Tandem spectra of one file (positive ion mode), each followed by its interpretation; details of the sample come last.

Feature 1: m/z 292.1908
120.0804	97	C8H10N+ phenylalanine immonium
121.0826	11
127.1112	8	C8H15O+ (*C(=O)CCCCCCC)
166.0861	100	C9H12NO2+ (*NC(Cc1ccccc1)C(=O)O)
167.0889	9
[M+H]+, C17H25NO3, CCCCCCCC(=O)NC(Cc1ccccc1)C(=O)O, Phe-C8:0 [level 2]. Observed at 3.8 min.

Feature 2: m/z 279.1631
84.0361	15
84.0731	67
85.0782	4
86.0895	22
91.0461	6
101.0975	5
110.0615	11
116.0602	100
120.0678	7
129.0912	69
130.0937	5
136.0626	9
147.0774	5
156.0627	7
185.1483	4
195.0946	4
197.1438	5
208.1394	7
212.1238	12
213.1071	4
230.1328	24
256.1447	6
No annotation. Observed at 2.2 min.

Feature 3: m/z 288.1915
84.0416	4
86.0964	32	C5H12N+
116.0696	27	C5H10NO2+ loss of C8H16N2O2
118.0864	4	C5H12NO2+ loss of C8H14N2O2
120.0807	5	C8H10N+ loss of C5H16N2O4
129.1031	6	C6H13N2O+ loss of C7H13NO3
130.0645	100	C9H8N+ loss of C4H18N2O4
131.0695	5
132.0789	5
143.1182	7	C7H15N2O+ loss of C6H11NO3
159.0930	4
170.0581	5
171.1107	11
175.1087	5
Likely formula C13H25N3O4 ([M+H]+, ion C13H26N3O4+). Observed at 2.1 min.
Structure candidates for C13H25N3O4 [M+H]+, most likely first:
14% Ile-Gly-Val, CCC(C)C(N)C(=O)NCC(=O)NC(C(=O)O)C(C)C
13% Leu-Gly-Val, CC(C)CC(N)C(=O)NCC(=O)NC(C(=O)O)C(C)C
73% other

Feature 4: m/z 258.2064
86.0960	73	C5H12N+ loss of C9H16O3
87.0988	4
109.1002	5	C8H13+ loss of C6H15NO3
127.1127	14
132.1013	100	C6H14NO2+ loss of C8H14O
133.1044	5
212.2023	7
258.2061	4	precursor
Likely formula C14H27NO3 ([M+H]+, ion C14H28NO3+). Likely class: Carboxylic acids and derivatives. Observed at 3.8 min.
Structure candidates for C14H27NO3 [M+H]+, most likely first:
14% Leu-C8:0, CCCCCCCC(=O)NC(CC(C)C)C(=O)O
6% 3-methyl-2-(octanoylamino)pentanoic acid, CCCCCCCC(=O)NC(C(=O)O)C(C)CC (in silico)
80% other

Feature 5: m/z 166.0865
103.0526	10
120.0805	100	C8H10N+ loss of CH2O2
121.0838	12
124.0865	3
131.0484	6	C9H7O+ loss of H2O + NH3
149.0602	4	C9H9O2+ loss of NH3
166.0881	24
C9H11NO2, seen as [M+H]+. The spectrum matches Phenylalanine, NC(Cc1ccccc1)C(=O)O (MSI level 2). (Organic acids and derivatives > Carboxylic acids and derivatives). Observed at 8.6 min.

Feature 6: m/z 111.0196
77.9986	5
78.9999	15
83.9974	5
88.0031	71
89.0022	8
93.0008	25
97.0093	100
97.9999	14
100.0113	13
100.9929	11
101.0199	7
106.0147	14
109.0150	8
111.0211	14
Unassigned. Observed at 8.5 min.

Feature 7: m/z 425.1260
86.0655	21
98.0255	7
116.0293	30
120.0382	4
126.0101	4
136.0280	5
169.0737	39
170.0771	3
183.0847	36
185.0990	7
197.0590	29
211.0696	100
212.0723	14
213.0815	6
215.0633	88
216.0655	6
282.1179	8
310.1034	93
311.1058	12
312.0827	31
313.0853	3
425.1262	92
Not annotated. Observed at 2.5 min.

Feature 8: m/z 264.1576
99.0789	9
120.0793	100	C8H10N+ phenylalanine immonium
121.0827	8
149.0587	3	C9H9O2+ (*C(Cc1ccccc1)C(=O)O)
166.0849	99	C9H12NO2+ (*NC(Cc1ccccc1)C(=O)O)
167.0873	12
C15H21NO3, seen as [M+H]+. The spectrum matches Phe-C6:0, CCCCCC(=O)NC(Cc1ccccc1)C(=O)O (MSI level 2). Observed at 3.3 min.

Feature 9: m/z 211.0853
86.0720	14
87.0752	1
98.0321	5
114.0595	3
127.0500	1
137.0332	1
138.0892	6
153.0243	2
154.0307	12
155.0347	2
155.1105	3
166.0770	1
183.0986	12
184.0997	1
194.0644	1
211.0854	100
Unknown. Observed at 2.4 min.

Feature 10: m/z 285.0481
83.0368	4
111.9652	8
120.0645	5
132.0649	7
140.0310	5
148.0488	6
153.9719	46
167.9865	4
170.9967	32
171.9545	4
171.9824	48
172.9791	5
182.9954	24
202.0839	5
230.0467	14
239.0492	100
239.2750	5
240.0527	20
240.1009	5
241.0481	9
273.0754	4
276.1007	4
Unknown. Observed at 3.1 min.

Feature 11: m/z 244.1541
85.0652	18	C5H9O+ loss of C7H13NO3
86.0955	100	C5H12N+ loss of C7H10O4
87.0954	3
108.0777	4
109.1010	5	C8H13+ loss of C4H9NO4
113.0577	9
119.0860	3
120.0805	9	C8H10N+ loss of C4H12O4
127.0728	4
132.1032	9
147.1149	3
153.0619	4
154.0692	7
158.1005	3
165.1405	4
165.1623	3
181.0957	5
183.1700	9
184.1764	5
187.0959	3
194.0936	3
198.1494	39	C11H20NO2+ loss of CH2O2
Ion formula C12H22NO4+; adduct and structure open. Likely class: Carboxylic acids and derivatives. Observed at 3.4 min.

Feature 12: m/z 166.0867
84.9600	49
85.9662	5
103.0545	8	C8H7+ loss of CH5NO2
106.0730	7
107.0562	4
120.0804	100	C8H10N+ loss of CH2O2
121.0753	8
124.0901	19
125.0749	10
125.9959	10
126.9836	4
131.0346	9
134.0343	9
139.1217	5
143.9951	12
152.0614	4
154.0010	7
161.0697	7
166.0840	23	precursor
Likely formula C9H11NO2 ([M+H]+, ion C9H12NO2+). Observed at 5.4 min.
Structure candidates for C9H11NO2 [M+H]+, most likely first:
34% Phenylalanine, NC(Cc1ccccc1)C(=O)O
66% other

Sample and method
Organism listed for the study: Homo sapiens
Instrument: maXis
Medium: tryptic soy broth
Material: culture supernatant
Strain: Clostridium aldenense WAL-18727
Method: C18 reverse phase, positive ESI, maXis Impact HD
Setting: anaerobic
Extract: SPE, 100% methanol elution
Title: HMP cultures full set
Accession: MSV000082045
